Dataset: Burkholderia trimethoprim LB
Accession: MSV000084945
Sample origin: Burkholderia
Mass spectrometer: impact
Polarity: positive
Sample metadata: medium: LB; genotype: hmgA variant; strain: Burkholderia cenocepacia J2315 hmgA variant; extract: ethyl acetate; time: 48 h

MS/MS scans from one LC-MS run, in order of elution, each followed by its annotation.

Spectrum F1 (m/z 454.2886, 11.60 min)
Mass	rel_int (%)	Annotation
71.0851	3
85.1006	5	C6H13+
95.0856	4
98.9837	4	H4O4P+
109.1017	3
155.0100	3
216.0625	6	C5H15NO6P+
282.2787	13	C18H36NO+
313.2732	100	C19H37O3+
314.2774	20
393.2383	6	C19H38O6P+ loss of C2H7NO
436.2812	15	C21H43NO6P+ loss of H2O
437.2860	5
454.2917	30	C21H45NO7P+ (precursor)
Call: Fragments are those of a lysophosphatidylethanolamine. Mass fits LPE 16:0, C21H44NO7P, as [M+H]+.

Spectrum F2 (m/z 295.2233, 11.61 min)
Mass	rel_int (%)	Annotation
79.0535	13	C6H7+
81.0694	15	C6H9+
83.0855	6	C6H11+
91.0533	7	C7H7+
93.0699	17	C7H9+
95.0851	11	C7H11+
107.0848	12	C8H11+
121.1008	29	C9H13+
135.1162	17	C10H15+
147.1164	7	C11H15+
277.2159	100	C18H29O2+ loss of H2O
278.2189	18
293.2077	16
295.2260	31	C18H31O3+ (precursor)
Call: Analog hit: FA 18:2;O3 | [M+H-2H2O]+ | delta +2.0157 | +H2. Ion formula C18H31O3+. Reads as two more hydrogens (a reduced form). The scaffold is a hypothesis.

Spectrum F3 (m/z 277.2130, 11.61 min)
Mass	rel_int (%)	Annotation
67.0542	4	C5H7+
79.0538	20	C6H7+
81.0699	13	C6H9+
83.0851	4	C6H11+
91.0539	12	C7H7+
93.0693	25	C7H9+
95.0850	12	C7H11+
105.0695	7	C8H9+
107.0849	15	C8H11+
119.0851	4	C9H11+
121.1012	33	C9H13+
135.1170	17	C10H15+
259.2048	4	C18H27O+ loss of H2O
277.2157	100	C18H29O2+ (precursor)
Call: Composition C18H29O2+; not identified further. Co-elutes with F2, which gives this ion as a fragment: possibly formed in the source.

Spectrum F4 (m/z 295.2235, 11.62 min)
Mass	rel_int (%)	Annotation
79.0540	15	C6H7+
81.0694	19	C6H9+
83.0850	7	C6H11+
91.0539	9	C7H7+
93.0697	21	C7H9+
95.0852	14	C7H11+
107.0854	11	C8H11+
121.1007	22	C9H13+
135.1173	18	C10H15+
147.1169	8	C11H15+
259.2049	9	C18H27O+ loss of 2 H2O
277.2159	100	C18H29O2+ loss of H2O
278.2202	19
295.2264	30	C18H31O3+ (precursor)
Call: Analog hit: FA 18:2;O3 | [M+H-2H2O]+ | delta +2.0157 | +H2. That gives C18H31O3+. Suggests two more hydrogens (a reduced form). The link is tentative.

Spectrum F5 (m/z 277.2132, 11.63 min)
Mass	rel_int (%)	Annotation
79.0538	23	C6H7+
81.0697	13	C6H9+
91.0536	8	C7H7+
93.0698	27	C7H9+
95.0854	13	C7H11+
105.0699	5	C8H9+
107.0849	17	C8H11+
119.0851	4	C9H11+
121.1006	32	C9H13+
133.1006	4	C10H13+
135.1165	16	C10H15+
149.1323	4	C11H17+
259.2068	5
277.2156	100	C18H29O2+ (precursor)
Call: Composition C18H29O2+; not identified further. Co-elutes with F2, which gives this ion as a fragment: possibly formed in the source.

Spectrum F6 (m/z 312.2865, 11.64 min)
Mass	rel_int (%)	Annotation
67.0539	5	C5H7+
69.0692	4
81.0694	15	C6H9+
83.0851	9	C6H11+
93.0697	5	C7H9+
95.0851	21	C7H11+
97.1010	6	C7H13+
109.1008	8	C8H13+
121.1007	4
266.2840	100	C18H36N+ loss of CH2O2
267.2876	19
277.2161	18
295.2269	3
312.2894	95	C19H38NO2+ (precursor)
Call: C19H38NO2+; most likely C19H37NO2 as [M+H]+. No structure assigned. Class: Carboxylic acids and derivatives.

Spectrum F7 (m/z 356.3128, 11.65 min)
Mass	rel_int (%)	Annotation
74.0594	2
81.0698	4	C6H9+
83.0849	3
86.0958	4	C5H12N+
95.0851	6	C7H11+
100.0752	4	C5H10NO+
109.1000	3
296.2947	87	C19H38NO+ loss of C2H4O2
297.2988	20
354.3578	5
356.3154	100	C21H42NO3+ (precursor)
Call: C21H42NO3+; most likely C21H41NO3 as [M+H]+. No structure assigned.

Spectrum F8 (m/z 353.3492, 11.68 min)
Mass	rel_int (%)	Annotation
81.0687	3
83.0849	4	C6H11+
86.0958	63	C5H12N+
87.0994	3
93.0700	4	C7H9+
95.0853	6	C7H11+
103.1214	3
296.2937	9	C19H38NO+ loss of C3H7N
322.3097	4	C21H40NO+ loss of CH5N
334.3113	6
336.3250	6	C22H42NO+ loss of NH3
351.3362	13
353.3524	100	C22H45N2O+ (precursor)
Call: C22H45N2O+; most likely C22H44N2O as [M+H]+. No structure assigned.

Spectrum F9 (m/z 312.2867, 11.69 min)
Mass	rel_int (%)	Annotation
67.0538	3
69.0695	4
81.0695	11	C6H9+
83.0851	7	C6H11+
95.0851	17	C7H11+
97.1008	5	C7H13+
109.1006	8	C8H13+
123.1163	2
266.2838	100	C18H36N+ loss of CH2O2
267.2871	19
277.2157	3
312.2892	93	C19H38NO2+ (precursor)
Call: Composition C19H38NO2+; not identified further.

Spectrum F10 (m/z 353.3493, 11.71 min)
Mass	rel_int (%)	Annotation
69.0694	3	C5H9+
81.0694	4	C6H9+
83.0853	2	C6H11+
86.0961	53	C5H12N+
87.1000	3
95.0848	3	C7H11+
103.1228	3	C5H15N2+
121.1007	3	C9H13+
296.2948	6	C19H38NO+ loss of C3H7N
334.3091	3
336.3242	5	C22H42NO+ loss of NH3
351.3345	5
353.3524	100	C22H45N2O+ (precursor)
Call: C22H45N2O+; most likely C22H44N2O as [M+H]+. No structure assigned.

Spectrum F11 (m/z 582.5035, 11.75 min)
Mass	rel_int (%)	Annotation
83.0856	2
95.0855	4	C7H11+
109.1008	3
266.2841	96	C18H36N+
267.2877	13
312.2896	100	C19H38NO2+
313.2928	21
Call: Composition C35H68NO5+; not identified further.

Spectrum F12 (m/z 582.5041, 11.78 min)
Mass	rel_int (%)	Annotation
95.0854	3
109.1009	4
123.1165	2
266.2838	83	C18H36N+
267.2874	14
312.2892	100	C19H38NO2+
313.2919	16
Call: Composition C35H68NO5+; not identified further.

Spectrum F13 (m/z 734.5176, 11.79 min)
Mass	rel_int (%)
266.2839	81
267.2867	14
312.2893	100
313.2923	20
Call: No confident match or formula.

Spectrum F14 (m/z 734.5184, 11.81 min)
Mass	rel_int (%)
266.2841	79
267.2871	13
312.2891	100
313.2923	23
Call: Not annotated.

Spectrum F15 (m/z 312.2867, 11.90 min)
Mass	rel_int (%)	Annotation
67.0536	3
69.0698	5	C5H9+
81.0697	15	C6H9+
83.0853	9	C6H11+
84.0810	3
95.0852	25	C7H11+
96.0884	2
97.1009	6	C7H13+
109.1012	9	C8H13+
123.1172	3
132.1023	2
266.2843	100	C18H36N+ loss of CH2O2
267.2877	20
312.2898	94	C19H38NO2+ (precursor)
Call: C19H38NO2+; most likely C19H37NO2 as [M+H]+. No structure assigned.

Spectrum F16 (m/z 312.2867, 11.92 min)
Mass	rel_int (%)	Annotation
67.0539	4	C5H7+
69.0694	4
81.0696	15	C6H9+
83.0854	10	C6H11+
84.0808	2
86.0957	3
95.0853	21	C7H11+
97.1009	7	C7H13+
109.1009	8	C8H13+
123.1166	3
132.1028	2
266.2843	100	C18H36N+ loss of CH2O2
267.2878	18
312.2901	88	C19H38NO2+ (precursor)
Call: C19H38NO2+; most likely C19H37NO2 as [M+H]+. No structure assigned.

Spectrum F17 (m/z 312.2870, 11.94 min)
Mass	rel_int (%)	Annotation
67.0543	5	C5H7+
69.0691	3
81.0696	15	C6H9+
83.0853	13	C6H11+
84.0807	3
86.0964	5	C5H12N+
95.0850	19	C7H11+
97.1005	6	C7H13+
109.1011	9	C8H13+
123.1164	3
132.1020	4
266.2843	100	C18H36N+ loss of CH2O2
267.2874	20
312.2894	85	C19H38NO2+ (precursor)
Call: C19H38NO2+; most likely C19H37NO2 as [M+H]+. No structure assigned.

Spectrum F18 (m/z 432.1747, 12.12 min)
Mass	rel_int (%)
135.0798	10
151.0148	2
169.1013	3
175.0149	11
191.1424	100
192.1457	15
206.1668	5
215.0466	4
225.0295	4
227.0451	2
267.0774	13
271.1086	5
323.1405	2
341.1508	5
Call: Unknown.

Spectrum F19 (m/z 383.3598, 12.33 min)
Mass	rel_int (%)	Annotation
70.0646	30	C4H8N+
81.0328	4	C5H5O+
81.0690	4	C6H9+
83.0849	6	C6H11+
84.0444	4
88.0752	24	C4H10NO+
95.0850	4	C7H11+
97.1006	6	C7H13+
336.3264	27	C22H42NO+ loss of CH5NO
337.3289	7
365.3523	88	C23H45N2O+ loss of H2O
366.3541	28
383.3620	100	C23H47N2O2+ (precursor)
Call: C23H47N2O2+; most likely C23H46N2O2 as [M+H]+. No structure assigned.

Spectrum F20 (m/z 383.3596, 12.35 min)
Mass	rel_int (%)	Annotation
70.0647	31	C4H8N+
81.0690	3
83.0848	3
84.0441	6	C4H6NO+
88.0750	23	C4H10NO+
95.0843	3
97.1005	4	C7H13+
105.1019	3
336.3251	24	C22H42NO+ loss of CH5NO
337.3297	6
365.3519	91	C23H45N2O+ loss of H2O
366.3530	25
367.3417	3
383.3618	100	C23H47N2O2+ (precursor)
Call: C23H47N2O2+; most likely C23H46N2O2 as [M+H]+. No structure assigned.

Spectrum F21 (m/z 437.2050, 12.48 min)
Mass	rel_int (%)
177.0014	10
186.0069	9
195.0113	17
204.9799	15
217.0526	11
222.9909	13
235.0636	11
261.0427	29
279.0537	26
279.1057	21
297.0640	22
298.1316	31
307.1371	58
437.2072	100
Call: No confident match or formula.

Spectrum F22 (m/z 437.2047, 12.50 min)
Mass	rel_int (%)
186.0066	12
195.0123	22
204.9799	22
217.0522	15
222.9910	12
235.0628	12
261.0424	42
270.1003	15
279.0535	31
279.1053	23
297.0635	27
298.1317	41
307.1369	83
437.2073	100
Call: No annotation.

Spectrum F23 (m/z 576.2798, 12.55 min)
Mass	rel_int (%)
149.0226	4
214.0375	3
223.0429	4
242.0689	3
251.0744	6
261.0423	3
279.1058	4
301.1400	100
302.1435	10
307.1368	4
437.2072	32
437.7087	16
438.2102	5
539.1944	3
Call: Not annotated.

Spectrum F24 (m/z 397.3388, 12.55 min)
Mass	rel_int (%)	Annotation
70.0646	55	C4H8N+
83.0857	4
84.0803	7	C5H10N+
100.0753	13	C5H10NO+
112.0751	50	C6H10NO+
129.1017	24	C6H13N2O+
130.0854	4
147.1119	12	C6H15N2O2+
307.1371	7
320.2962	5
337.3210	5	C21H41N2O+ loss of C2H4O2
379.3310	100	C23H43N2O2+ loss of H2O
380.3337	29
397.3420	25	C23H45N2O3+ (precursor)
Call: C23H45N2O3+; most likely C23H44N2O3 as [M+H]+. No structure assigned.

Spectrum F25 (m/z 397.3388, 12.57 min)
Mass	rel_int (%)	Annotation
70.0646	53	C4H8N+
84.0804	7	C5H10N+
100.0752	7	C5H10NO+
112.0752	52	C6H10NO+
129.1020	27	C6H13N2O+
130.0871	3
147.1130	8	C6H15N2O2+
320.2938	4	C21H38NO+ loss of C2H7NO2
337.3224	4
379.3311	100	C23H43N2O2+ loss of H2O
380.3347	26
395.3728	4
397.3412	22	C23H45N2O3+ (precursor)
Call: C23H45N2O3+; most likely C23H44N2O3 as [M+H]+. No structure assigned.

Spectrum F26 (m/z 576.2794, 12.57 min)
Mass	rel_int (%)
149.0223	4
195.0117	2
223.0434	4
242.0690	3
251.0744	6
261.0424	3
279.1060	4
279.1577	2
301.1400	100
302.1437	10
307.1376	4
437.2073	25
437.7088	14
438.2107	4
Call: No annotation.

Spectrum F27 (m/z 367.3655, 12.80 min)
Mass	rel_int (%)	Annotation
72.0801	27	C4H10N+
81.0691	3	C6H9+
83.0858	4	C6H11+
95.0859	4	C7H11+
112.0745	4	C6H10NO+
227.1272	3
350.3415	21	C23H44NO+ loss of NH3
351.3445	5
367.3679	100	C23H47N2O+ (precursor)
Call: [M+H]+ of FA 19:1 amide of putrescine, C23H46N2O.

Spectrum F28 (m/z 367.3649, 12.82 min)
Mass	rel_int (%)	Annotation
72.0801	30	C4H10N+
81.0696	3	C6H9+
83.0853	7	C6H11+
95.0853	5	C7H11+
97.1002	5	C7H13+
109.1007	3	C8H13+
112.0751	2	C6H10NO+
350.3405	19	C23H44NO+ loss of NH3
351.3452	6
367.3676	100	C23H47N2O+ (precursor)
Call: [M+H]+ of FA 19:1 amide of putrescine, C23H46N2O.

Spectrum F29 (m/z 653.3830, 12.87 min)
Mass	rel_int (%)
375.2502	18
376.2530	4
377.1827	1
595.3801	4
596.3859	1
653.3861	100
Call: Not annotated.

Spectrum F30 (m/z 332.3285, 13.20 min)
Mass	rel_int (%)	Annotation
91.0537	100	C7H7+
92.0568	9
240.2677	25	C16H34N+ loss of C7H8
241.2727	5
332.3308	77	C23H42N+ (precursor)
Call: [M]+ of C23H42N: Benzyl-dimethyl-tetradecylammonium, CCCCCCCCCCCCCC[N+](C)(C)Cc1ccccc1, or an isomer much like it.
Possible structures for C23H42N [M]+ (probability): Benzyl-dimethyl-tetradecylammonium, CCCCCCCCCCCCCC[N+](C)(C)Cc1ccccc1: 0.94; other: 0.06

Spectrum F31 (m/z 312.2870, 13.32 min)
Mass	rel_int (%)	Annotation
79.0531	5	C6H7+
81.0697	6	C6H9+
83.0851	13	C6H11+
93.0700	6	C7H9+
95.0854	11	C7H11+
97.1008	11	C7H13+
121.1010	5	C9H13+
226.2528	100	C15H32N+ loss of C4H6O2
227.2562	7
268.2631	24	C17H34NO+ loss of C2H4O
272.2583	21	C16H34NO2+ loss of C3H4
294.2790	6	C19H36NO+ loss of H2O
295.2626	7	C19H35O2+ loss of NH3
312.2894	88	C19H38NO2+ (precursor)
Call: Composition C19H38NO2+; not identified further.

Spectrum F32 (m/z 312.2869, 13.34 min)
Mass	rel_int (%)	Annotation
69.0694	6	C5H9+
81.0699	8	C6H9+
83.0855	13	C6H11+
93.0690	9	C7H9+
95.0851	9	C7H11+
97.1011	8	C7H13+
109.1001	5	C8H13+
121.1008	6	C9H13+
226.2527	72	C15H32N+ loss of C4H6O2
268.2636	18	C17H34NO+ loss of C2H4O
272.2586	16	C16H34NO2+ loss of C3H4
294.2786	5	C19H36NO+ loss of H2O
295.2635	8	C19H35O2+ loss of NH3
312.2892	100	C19H38NO2+ (precursor)
Call: Composition C19H38NO2+; not identified further.

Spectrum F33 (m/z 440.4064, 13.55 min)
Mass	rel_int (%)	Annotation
84.0810	3	C5H10N+
85.0643	9	C5H9O+
95.0840	3
102.0912	27	C5H12NO+
123.1164	4	C9H15+
283.2631	49	C18H35O2+
284.2668	10
340.3218	28
341.3243	5
440.4099	100	C27H54NO3+ (precursor)
Call: C27H54NO3+; most likely C27H53NO3 as [M+H]+. No structure assigned.
Possible structures for C27H53NO3 [M+H]+ (probability): CCCCCCCCCCCCCCCC(=O)OCCN1C(C)(C)CC(O)CC1(C)C (in silico): 0.21; other: 0.79
